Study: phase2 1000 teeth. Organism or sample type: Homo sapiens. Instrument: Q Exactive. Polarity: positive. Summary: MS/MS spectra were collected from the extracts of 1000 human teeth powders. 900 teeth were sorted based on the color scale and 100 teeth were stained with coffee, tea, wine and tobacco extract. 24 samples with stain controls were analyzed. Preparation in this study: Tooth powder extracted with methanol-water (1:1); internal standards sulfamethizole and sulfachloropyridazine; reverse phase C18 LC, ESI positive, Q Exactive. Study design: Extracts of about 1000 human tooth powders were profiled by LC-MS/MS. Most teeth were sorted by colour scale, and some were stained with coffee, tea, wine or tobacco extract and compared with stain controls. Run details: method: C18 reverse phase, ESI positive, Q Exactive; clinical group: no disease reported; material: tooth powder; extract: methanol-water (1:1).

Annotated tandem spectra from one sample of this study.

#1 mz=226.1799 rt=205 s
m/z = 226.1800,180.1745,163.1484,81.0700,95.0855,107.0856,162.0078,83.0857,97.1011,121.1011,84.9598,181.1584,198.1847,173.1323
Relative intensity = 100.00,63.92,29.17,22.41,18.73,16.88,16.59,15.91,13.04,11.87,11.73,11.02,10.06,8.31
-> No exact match. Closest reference: Brassylic acid, O=C(O)CCCCCCCCCCCC(=O)O ([M+H-H2O]+ 227.1642), shifted by -0.9840 (+HN -O). That gives C13H24NO2+. The scaffold is a hypothesis.
Annotated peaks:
  m/z 81.0700 C6H9+
  m/z 83.0857 C6H11+
  m/z 95.0855 C7H11+
  m/z 97.1011 C7H13+
  m/z 107.0856 C8H11+
  m/z 121.1011 C9H13+
  m/z 163.1484 C12H19+ loss of CH5NO2
  m/z 173.1323 C13H17+ loss of 2 H2O + NH3
  m/z 180.1745 C12H22N+ loss of CH2O2
  m/z 181.1584 C12H21O+ loss of CH3NO
  m/z 226.1800 precursor

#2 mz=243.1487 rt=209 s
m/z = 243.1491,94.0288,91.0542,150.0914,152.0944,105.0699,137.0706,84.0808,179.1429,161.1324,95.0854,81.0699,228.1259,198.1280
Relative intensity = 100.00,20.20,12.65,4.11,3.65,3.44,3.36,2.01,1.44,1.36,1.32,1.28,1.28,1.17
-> C15H19N2O+; most likely C15H18N2O as [M+H]+. No structure assigned. Estimated probability 0.95.
Candidates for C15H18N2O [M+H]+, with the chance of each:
  CC(C)C=C1N=C(CCc2ccccc2)NC1=O (in silico) (13%)
  other (87%)
Annotated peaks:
  m/z 81.0699 C6H9+
  m/z 84.0808 C5H10N+
  m/z 91.0542 C7H7+
  m/z 94.0288 C5H4NO+
  m/z 95.0854 C7H11+
  m/z 105.0699 C8H9+
  m/z 137.0706 C7H9N2O+
  m/z 150.0914 C9H12NO+ loss of C6H7N
  m/z 152.0944 C8H12N2O+•
  m/z 161.1324 C12H17+ loss of C3H2N2O
  m/z 198.1280 C14H16N+ loss of CH3NO
  m/z 243.1491 precursor

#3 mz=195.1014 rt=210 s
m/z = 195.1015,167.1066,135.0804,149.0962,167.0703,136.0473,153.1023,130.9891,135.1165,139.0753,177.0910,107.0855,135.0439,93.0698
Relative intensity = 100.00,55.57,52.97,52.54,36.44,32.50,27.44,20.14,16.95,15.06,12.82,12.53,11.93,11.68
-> C11H15O3+; most likely C11H14O3 as [M+H]+. No structure assigned. Estimated probability 0.82.
Annotated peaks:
  m/z 93.0698 C7H9+
  m/z 107.0855 C8H11+ loss of C3H4O3
  m/z 135.0439 C8H7O2+ loss of C3H8O
  m/z 135.0804 C9H11O+ loss of C2H4O2
  m/z 139.0753 C8H11O2+ loss of C3H4O
  m/z 149.0962 C10H13O+ loss of CH2O2
  m/z 167.0703 C9H11O3+ loss of C2H4
  m/z 167.1066 C10H15O2+ loss of CO
  m/z 177.0910 C11H13O2+ loss of H2O
  m/z 195.1015 precursor

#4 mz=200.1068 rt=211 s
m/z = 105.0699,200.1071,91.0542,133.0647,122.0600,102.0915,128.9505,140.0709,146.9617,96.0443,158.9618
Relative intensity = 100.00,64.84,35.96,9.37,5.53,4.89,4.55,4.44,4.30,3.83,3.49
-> Composition C13H14NO+; not identified further. Estimated probability 1.00.
Annotated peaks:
  m/z 91.0542 C7H7+
  m/z 105.0699 C8H9+ loss of C5H5NO
  m/z 122.0600 C7H8NO+ loss of C6H6
  m/z 133.0647 C9H9O+ loss of C4H5N
  m/z 200.1071 precursor

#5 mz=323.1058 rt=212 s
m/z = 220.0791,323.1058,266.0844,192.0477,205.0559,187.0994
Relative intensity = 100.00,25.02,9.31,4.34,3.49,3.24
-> C15H19N2O4S+; most likely C15H18N2O4S as [M+H]+. No structure assigned. Estimated probability 0.78.
Annotated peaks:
  m/z 192.0477 C10H10NOS+
  m/z 220.0791 C12H14NOS+
  m/z 266.0844 C13H16NO3S+ loss of C2H3NO
  m/z 323.1058 precursor

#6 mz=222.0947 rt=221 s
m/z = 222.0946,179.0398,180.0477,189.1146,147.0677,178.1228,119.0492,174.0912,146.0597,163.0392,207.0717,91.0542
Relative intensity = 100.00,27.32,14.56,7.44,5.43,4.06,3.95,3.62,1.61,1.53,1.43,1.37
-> C12H16NOS+; most likely C12H15NOS as [M+H]+. No structure assigned. Estimated probability 0.98.
Annotated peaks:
  m/z 91.0542 C7H7+
  m/z 119.0492 C8H7O+
  m/z 146.0597 C9H8NO+ loss of C3H8S
  m/z 147.0677 C9H9NO+•
  m/z 174.0912 C11H12NO+ loss of CH4S
  m/z 178.1228 C11H16NO+ loss of CS
  m/z 179.0398 C9H9NOS+•
  m/z 180.0477 C9H10NOS+ loss of C3H6
  m/z 189.1146 C12H15NO+•
  m/z 222.0946 precursor

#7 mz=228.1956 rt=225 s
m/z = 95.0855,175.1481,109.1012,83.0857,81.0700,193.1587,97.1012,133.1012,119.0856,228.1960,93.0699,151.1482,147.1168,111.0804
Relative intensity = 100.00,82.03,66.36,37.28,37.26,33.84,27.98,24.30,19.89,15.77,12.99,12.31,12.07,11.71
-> Composition C13H26NO2+; not identified further. Class: Fatty Acyls. Estimated probability 1.00.
Annotated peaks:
  m/z 81.0700 C6H9+
  m/z 83.0857 C6H11+
  m/z 93.0699 C7H9+
  m/z 95.0855 C7H11+
  m/z 97.1012 C7H13+
  m/z 109.1012 C8H13+
  m/z 111.0804 C7H11O+
  m/z 119.0856 C9H11+
  m/z 133.1012 C10H13+ loss of C3H13NO2
  m/z 147.1168 C11H15+ loss of C2H11NO2
  m/z 151.1482 C11H19+ loss of C2H7NO2
  m/z 175.1481 C13H19+ loss of 2 H2O + NH3
  m/z 193.1587 C13H21O+ loss of H2O + NH3
  m/z 228.1960 precursor

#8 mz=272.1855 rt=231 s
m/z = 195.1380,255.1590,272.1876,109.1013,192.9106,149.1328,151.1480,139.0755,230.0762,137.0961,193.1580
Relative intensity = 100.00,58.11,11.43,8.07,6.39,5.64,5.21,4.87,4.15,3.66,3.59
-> Composition C14H26NO4+; not identified further. Estimated probability 1.00.
Annotated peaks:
  m/z 109.1013 C8H13+
  m/z 139.0755 C8H11O2+
  m/z 149.1328 C11H17+
  m/z 151.1480 C11H19+
  m/z 195.1380 C12H19O2+ loss of C2H7NO2
  m/z 255.1590 C14H23O4+ loss of NH3
  m/z 272.1876 precursor

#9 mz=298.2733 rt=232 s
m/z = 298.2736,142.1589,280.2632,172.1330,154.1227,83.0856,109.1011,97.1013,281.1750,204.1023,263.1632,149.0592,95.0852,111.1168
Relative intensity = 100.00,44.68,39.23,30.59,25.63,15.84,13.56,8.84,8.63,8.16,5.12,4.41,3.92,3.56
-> Composition C18H36NO2+; not identified further. Estimated probability 0.99.
Annotated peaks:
  m/z 83.0856 C6H11+
  m/z 95.0852 C7H11+
  m/z 97.1013 C7H13+
  m/z 109.1011 C8H13+
  m/z 111.1168 C8H15+
  m/z 142.1589 C9H20N+
  m/z 154.1227 C9H16NO+
  m/z 172.1330 C9H18NO2+
  m/z 280.2632 C18H34NO+ loss of H2O
  m/z 298.2736 precursor

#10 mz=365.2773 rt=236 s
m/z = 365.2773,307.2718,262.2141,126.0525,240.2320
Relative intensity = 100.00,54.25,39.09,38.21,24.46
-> [M+Na]+ of C19H38N2O3: Lauramidopropyl betaine, CCCCCCCCCCCC(=O)NCCC[N+](C)(C)CC(=O)[O-], or an isomer much like it. Class: Carboxylic acids and derivatives. Estimated probability 0.94.
Candidates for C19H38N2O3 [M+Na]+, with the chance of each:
  Lauramidopropyl betaine, CCCCCCCCCCCC(=O)NCCC[N+](C)(C)CC(=O)[O-] (94%)
  other (6%)
Annotated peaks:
  m/z 126.0525 C4H9NNaO2+
  m/z 240.2320 C15H30NO+
  m/z 262.2141 C15H29NNaO+
  m/z 307.2718 C17H36N2NaO+ loss of C2H2O2
  m/z 365.2773 precursor

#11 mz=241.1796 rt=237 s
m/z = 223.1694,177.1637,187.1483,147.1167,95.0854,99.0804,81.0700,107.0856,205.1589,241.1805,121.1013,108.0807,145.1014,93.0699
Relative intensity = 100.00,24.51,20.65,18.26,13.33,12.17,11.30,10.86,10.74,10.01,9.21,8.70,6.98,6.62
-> Level 3: related to FA 18:2;O, with -C4H8 (-56.0626 Da). That gives C14H24O3 ([M+H]+). Probably C4H8 fewer (shorter chain); the site is not known. The scaffold is a hypothesis.
Annotated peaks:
  m/z 81.0700 C6H9+
  m/z 93.0699 C7H9+
  m/z 95.0854 C7H11+
  m/z 99.0804 C6H11O+
  m/z 107.0856 C8H11+
  m/z 121.1013 C9H13+
  m/z 145.1014 C11H13+ loss of C3H12O3
  m/z 147.1167 C11H15+ loss of C3H10O3
  m/z 177.1637 C13H21+ loss of CH2O2 + H2O
  m/z 187.1483 C14H19+ loss of 3 H2O
  m/z 205.1589 C14H21O+ loss of 2 H2O
  m/z 223.1694 C14H23O2+ loss of H2O
  m/z 241.1805 precursor

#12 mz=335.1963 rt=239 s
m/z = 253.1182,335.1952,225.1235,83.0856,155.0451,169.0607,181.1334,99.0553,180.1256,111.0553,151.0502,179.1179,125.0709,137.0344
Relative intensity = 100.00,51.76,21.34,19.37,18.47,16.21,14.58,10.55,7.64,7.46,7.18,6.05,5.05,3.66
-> C18H27N2O4+; most likely C18H26N2O4 as [M+H]+. No structure assigned. Estimated probability 0.96.
Annotated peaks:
  m/z 83.0856 C6H11+
  m/z 99.0553 C4H7N2O+
  m/z 111.0553 C5H7N2O+
  m/z 125.0709 C6H9N2O+
  m/z 151.0502 C7H7N2O2+
  m/z 155.0451 C6H7N2O3+
  m/z 169.0607 C7H9N2O3+
  m/z 179.1179 C10H15N2O+
  m/z 181.1334 C10H17N2O+
  m/z 225.1235 C11H17N2O3+
  m/z 253.1182 C12H17N2O4+ loss of C6H10
  m/z 335.1952 precursor

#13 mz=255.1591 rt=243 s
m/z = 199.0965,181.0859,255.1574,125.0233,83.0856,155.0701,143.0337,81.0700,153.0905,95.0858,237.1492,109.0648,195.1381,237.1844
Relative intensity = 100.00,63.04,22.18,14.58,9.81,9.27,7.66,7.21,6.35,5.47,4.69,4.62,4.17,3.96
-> Composition C14H23O4+; not identified further. Estimated probability 0.99.
Annotated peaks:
  m/z 81.0700 C6H9+
  m/z 83.0856 C6H11+
  m/z 95.0858 C7H11+
  m/z 109.0648 C7H9O+
  m/z 125.0233 C6H5O3+
  m/z 143.0337 C6H7O4+
  m/z 153.0905 C9H13O2+
  m/z 155.0701 C8H11O3+
  m/z 181.0859 C10H13O3+ loss of C4H10O
  m/z 195.1381 C12H19O2+ loss of C2H4O2
  m/z 199.0965 C10H15O4+ loss of C4H8
  m/z 237.1492 C14H21O3+ loss of H2O
  m/z 255.1574 precursor

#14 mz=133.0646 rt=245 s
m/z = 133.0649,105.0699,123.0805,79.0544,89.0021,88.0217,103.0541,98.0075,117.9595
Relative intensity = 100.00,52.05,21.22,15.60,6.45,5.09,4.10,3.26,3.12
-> Composition C9H9O+; not identified further. Class: Benzene and substituted derivatives. Estimated probability 1.00.
Annotated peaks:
  m/z 79.0544 C6H7+ loss of C3H2O
  m/z 103.0541 C8H7+ loss of CH2O
  m/z 105.0699 C8H9+ loss of CO
  m/z 133.0649 precursor

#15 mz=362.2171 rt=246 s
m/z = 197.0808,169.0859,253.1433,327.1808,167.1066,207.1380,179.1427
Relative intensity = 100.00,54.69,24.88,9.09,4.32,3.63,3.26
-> C17H32NO7+; most likely C17H28O7 as [M+NH4]+. No structure assigned. Estimated probability 0.83.
Annotated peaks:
  m/z 167.1066 C10H15O2+
  m/z 169.0859 C9H13O3+
  m/z 197.0808 C10H13O4+
  m/z 253.1433 C14H21O4+
  m/z 327.1808 C17H27O6+ loss of H2O + NH3

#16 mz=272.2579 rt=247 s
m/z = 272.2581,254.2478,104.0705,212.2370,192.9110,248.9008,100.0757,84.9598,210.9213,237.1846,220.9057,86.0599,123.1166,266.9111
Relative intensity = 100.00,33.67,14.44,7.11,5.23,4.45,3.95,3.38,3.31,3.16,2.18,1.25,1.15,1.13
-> Composition C16H34NO2+; not identified further. Estimated probability 1.00.
Annotated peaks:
  m/z 100.0757 C5H10NO+
  m/z 104.0705 C4H10NO2+
  m/z 212.2370 C14H30N+ loss of C2H4O2
  m/z 254.2478 C16H32NO+ loss of H2O
  m/z 272.2581 precursor

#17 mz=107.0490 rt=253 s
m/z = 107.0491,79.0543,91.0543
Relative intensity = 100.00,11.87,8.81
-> Composition C7H7O+; not identified further. Estimated probability 1.00.
Annotated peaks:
  m/z 79.0543 C6H7+ loss of CO
  m/z 107.0491 precursor

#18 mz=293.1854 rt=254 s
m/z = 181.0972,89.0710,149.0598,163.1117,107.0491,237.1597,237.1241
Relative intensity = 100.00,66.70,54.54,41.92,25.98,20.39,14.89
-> C16H25N2O3+; most likely C16H24N2O3 as [M+H]+. No structure assigned. Class: Benzene and substituted derivatives. Estimated probability 0.94.
Candidates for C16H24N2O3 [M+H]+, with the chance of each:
  CCC(=O)NNC(=O)CCc1ccc(O)c(C(C)(C)C)c1 (in silico) (19%)
  other (81%)
Annotated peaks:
  m/z 89.0710 C3H9N2O+
  m/z 107.0491 C7H7O+
  m/z 149.0598 C9H9O2+
  m/z 163.1117 C11H15O+
  m/z 181.0972 C9H13N2O2+
  m/z 237.1241 C12H17N2O3+ loss of C4H8
  m/z 237.1597 C13H21N2O2+ loss of C3H4O

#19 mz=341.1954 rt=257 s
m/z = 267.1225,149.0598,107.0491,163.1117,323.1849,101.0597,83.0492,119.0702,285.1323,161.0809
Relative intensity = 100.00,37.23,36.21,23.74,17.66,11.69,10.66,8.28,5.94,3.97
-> Composition C18H29O6+; not identified further. Class: Benzene and substituted derivatives. Estimated probability 1.00.
Annotated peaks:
  m/z 83.0492 C5H7O+
  m/z 101.0597 C5H9O2+
  m/z 107.0491 C7H7O+
  m/z 119.0702 C5H11O3+
  m/z 149.0598 C9H9O2+
  m/z 163.1117 C11H15O+
  m/z 267.1225 C14H19O5+ loss of C4H10O
  m/z 285.1323 C14H21O6+ loss of C4H8
  m/z 323.1849 C18H27O5+ loss of H2O

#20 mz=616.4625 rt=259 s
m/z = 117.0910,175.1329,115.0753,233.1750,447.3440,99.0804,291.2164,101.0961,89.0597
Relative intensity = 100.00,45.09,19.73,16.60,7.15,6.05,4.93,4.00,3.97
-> [M+NH4]+ of C30H62O11: PPG (10), CC(O)COC(C)COC(C)COC(C)COC(C)COC(C)COC(C)COC(C)COC(C)COC(C)CO, or an isomer much like it. Class: Organooxygen compounds. Estimated probability 0.94.
Candidates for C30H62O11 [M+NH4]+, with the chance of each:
  PPG (10), CC(O)COC(C)COC(C)COC(C)COC(C)COC(C)COC(C)COC(C)COC(C)COC(C)CO (48%)
  CC(O)COC(C)COC(C)COC(C)COC(C)COCC(C)OCC(C)OCC(C)OCC(C)OCC(C)O (10%)
  other (42%)
Annotated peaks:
  m/z 99.0804 C6H11O+
  m/z 101.0961 C6H13O+
  m/z 115.0753 C6H11O2+
  m/z 117.0910 C6H13O2+
  m/z 175.1329 C9H19O3+
  m/z 233.1750 C12H25O4+
  m/z 291.2164 C15H31O5+

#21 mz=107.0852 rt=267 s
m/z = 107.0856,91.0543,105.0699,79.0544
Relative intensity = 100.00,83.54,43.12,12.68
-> Composition C8H11+; not identified further. Estimated probability 1.00.
Candidates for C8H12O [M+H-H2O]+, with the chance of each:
  2,5-dimethylcyclohexa-2,4-dien-1-ol, CC1=CC=C(C)C(O)C1 (7%)
  1,5-dimethylcyclohexa-2,4-dien-1-ol, CC1=CC=CC(C)(O)C1 (6%)
  1,4-dimethylcyclohexa-2,4-dien-1-ol, CC1=CCC(C)(O)C=C1 (5%)
  other (82%)
Annotated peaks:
  m/z 79.0544 C6H7+ loss of C2H4
  m/z 91.0543 C7H7+ loss of CH4
  m/z 107.0856 precursor

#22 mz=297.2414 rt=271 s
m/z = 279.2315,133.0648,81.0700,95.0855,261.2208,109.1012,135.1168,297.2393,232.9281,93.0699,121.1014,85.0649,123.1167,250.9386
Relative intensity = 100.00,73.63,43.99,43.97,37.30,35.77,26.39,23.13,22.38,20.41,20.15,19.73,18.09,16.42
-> Composition C18H33O3+; not identified further. Estimated probability 1.00.
Annotated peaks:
  m/z 81.0700 C6H9+
  m/z 85.0649 C5H9O+
  m/z 93.0699 C7H9+
  m/z 95.0855 C7H11+
  m/z 109.1012 C8H13+
  m/z 121.1014 C9H13+
  m/z 123.1167 C9H15+
  m/z 133.0648 C9H9O+
  m/z 135.1168 C10H15+
  m/z 261.2208 C18H29O+ loss of 2 H2O
  m/z 279.2315 C18H31O2+ loss of H2O
  m/z 297.2393 precursor

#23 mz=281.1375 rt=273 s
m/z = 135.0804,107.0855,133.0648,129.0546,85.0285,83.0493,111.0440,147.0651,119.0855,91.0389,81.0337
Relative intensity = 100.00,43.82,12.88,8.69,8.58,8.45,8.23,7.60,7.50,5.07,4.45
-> Composition C15H21O5+; not identified further. Estimated probability 0.99.
Annotated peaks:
  m/z 81.0337 C5H5O+
  m/z 83.0493 C5H7O+
  m/z 85.0285 C4H5O2+
  m/z 91.0389 C3H7O3+
  m/z 107.0855 C8H11+
  m/z 111.0440 C6H7O2+
  m/z 119.0855 C9H11+
  m/z 129.0546 C6H9O3+
  m/z 133.0648 C9H9O+
  m/z 135.0804 C9H11O+
  m/z 147.0651 C6H11O4+

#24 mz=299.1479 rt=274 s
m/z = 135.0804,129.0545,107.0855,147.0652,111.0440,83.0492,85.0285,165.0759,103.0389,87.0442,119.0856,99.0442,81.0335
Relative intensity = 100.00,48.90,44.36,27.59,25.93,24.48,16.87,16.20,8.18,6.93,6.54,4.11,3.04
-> C15H23O6+; most likely C15H22O6 as [M+H]+. No structure assigned. Estimated probability 0.98.
Candidates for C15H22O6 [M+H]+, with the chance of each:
  Cc1ccc(C2OCC(O)C(C(O)C(O)CO)O2)cc1C (11%)
  Cc1ccc(C2OC(CO)C(O)C(C(O)CO)O2)cc1C (8%)
  Cc1ccc(C2OCC(O)C(C(O)C(O)CO)O2)c(C)c1 (6%)
  other (75%)
Annotated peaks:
  m/z 83.0492 C5H7O+
  m/z 85.0285 C4H5O2+
  m/z 87.0442 C4H7O2+
  m/z 99.0442 C5H7O2+
  m/z 103.0389 C4H7O3+
  m/z 107.0855 C8H11+
  m/z 111.0440 C6H7O2+
  m/z 119.0856 C9H11+
  m/z 129.0545 C6H9O3+
  m/z 135.0804 C9H11O+
  m/z 147.0652 C6H11O4+
  m/z 165.0759 C6H13O5+

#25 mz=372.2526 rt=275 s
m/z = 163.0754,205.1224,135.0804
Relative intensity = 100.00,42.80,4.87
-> Composition C23H34NO3+; not identified further. Estimated probability 1.00.
Annotated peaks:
  m/z 135.0804 C9H11O+
  m/z 163.0754 C10H11O2+
  m/z 205.1224 C13H17O2+

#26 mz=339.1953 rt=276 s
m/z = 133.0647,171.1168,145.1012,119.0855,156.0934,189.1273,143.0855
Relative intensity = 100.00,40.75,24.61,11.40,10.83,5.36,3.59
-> Composition C22H27O3+; not identified further. Class: Benzene and substituted derivatives. Estimated probability 1.00.
Annotated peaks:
  m/z 119.0855 C9H11+
  m/z 133.0647 C9H9O+
  m/z 145.1012 C11H13+
  m/z 156.0934 C12H12+•
  m/z 171.1168 C13H15+
  m/z 189.1273 C13H17O+

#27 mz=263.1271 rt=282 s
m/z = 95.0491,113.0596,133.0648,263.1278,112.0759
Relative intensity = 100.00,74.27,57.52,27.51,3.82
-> Composition C15H19O4+; not identified further. Estimated probability 1.00.
Annotated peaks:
  m/z 95.0491 C6H7O+
  m/z 113.0596 C6H9O2+
  m/z 133.0648 C9H9O+
  m/z 263.1278 precursor

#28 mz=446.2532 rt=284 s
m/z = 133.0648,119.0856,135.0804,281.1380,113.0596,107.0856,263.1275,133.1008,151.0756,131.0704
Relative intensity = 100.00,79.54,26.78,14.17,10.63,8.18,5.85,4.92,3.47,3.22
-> C25H36NO6+; most likely C25H32O6 as [M+NH4]+. No structure assigned. Estimated probability 0.96.
Candidates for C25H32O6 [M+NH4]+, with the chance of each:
  Cc1ccc(C2OC3COC(c4ccc(C(C)C)cc4)OC3C(C(O)CO)O2)cc1C (19%)
  Cc1ccc(C2OCC3OC(c4ccc(C(C)C)cc4)OC(C(O)CO)C3O2)cc1C (10%)
  Cc1ccc(C2OC(C(O)CO)C3OC(c4ccc(C)c(C)c4)OC(C)C3O2)cc1C (5%)
  other (66%)
Annotated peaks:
  m/z 107.0856 C8H11+
  m/z 113.0596 C6H9O2+
  m/z 119.0856 C9H11+
  m/z 133.0648 C9H9O+
  m/z 133.1008 C10H13+
  m/z 135.0804 C9H11O+
  m/z 263.1275 C15H19O4+
  m/z 281.1380 C15H21O5+

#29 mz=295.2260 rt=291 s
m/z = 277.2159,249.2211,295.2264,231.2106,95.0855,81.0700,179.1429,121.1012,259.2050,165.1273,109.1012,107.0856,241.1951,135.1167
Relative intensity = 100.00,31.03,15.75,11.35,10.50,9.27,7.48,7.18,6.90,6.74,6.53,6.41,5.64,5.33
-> C18H31O3+; most likely C18H30O3 as [M+H]+. No structure assigned. Estimated probability 0.88.
Candidates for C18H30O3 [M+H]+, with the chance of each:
  13-(3-oxocyclopenten-1-yl)tridecanoic acid, O=C(O)CCCCCCCCCCCCC1=CC(=O)CC1 (8%)
  CCCCCC1=C(CCCCCCCC(=O)O)CCC1=O (in silico) (4%)
  8-((1R,5S)-2-oxo-5-pentylcyclopent-3-en-1-yl)octanoic acid, CCCCCC1C=CC(=O)C1CCCCCCCC(=O)O (4%)
  other (84%)
Annotated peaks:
  m/z 81.0700 C6H9+
  m/z 95.0855 C7H11+
  m/z 107.0856 C8H11+
  m/z 109.1012 C8H13+
  m/z 121.1012 C9H13+
  m/z 135.1167 C10H15+
  m/z 165.1273 C11H17O+
  m/z 179.1429 C12H19O+
  m/z 231.2106 C17H27+ loss of CH2O2 + H2O
  m/z 241.1951 C18H25+ loss of 3 H2O
  m/z 249.2211 C17H29O+ loss of CH2O2
  m/z 259.2050 C18H27O+ loss of 2 H2O
  m/z 277.2159 C18H29O2+ loss of H2O
  m/z 295.2264 precursor

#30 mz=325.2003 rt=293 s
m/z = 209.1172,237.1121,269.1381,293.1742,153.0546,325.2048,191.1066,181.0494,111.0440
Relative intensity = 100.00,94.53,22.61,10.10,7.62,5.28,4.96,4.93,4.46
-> Ion formula probably C18H29O5+. Estimated probability 0.84.
Annotated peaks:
  m/z 111.0440 C6H7O2+
  m/z 153.0546 C8H9O3+
  m/z 181.0494 C9H9O4+
  m/z 191.1066 C12H15O2+
  m/z 209.1172 C12H17O3+
  m/z 237.1121 C13H17O4+ loss of C5H12O
  m/z 269.1381 C14H21O5+ loss of C4H8
  m/z 293.1742 C17H25O4+ loss of CH4O
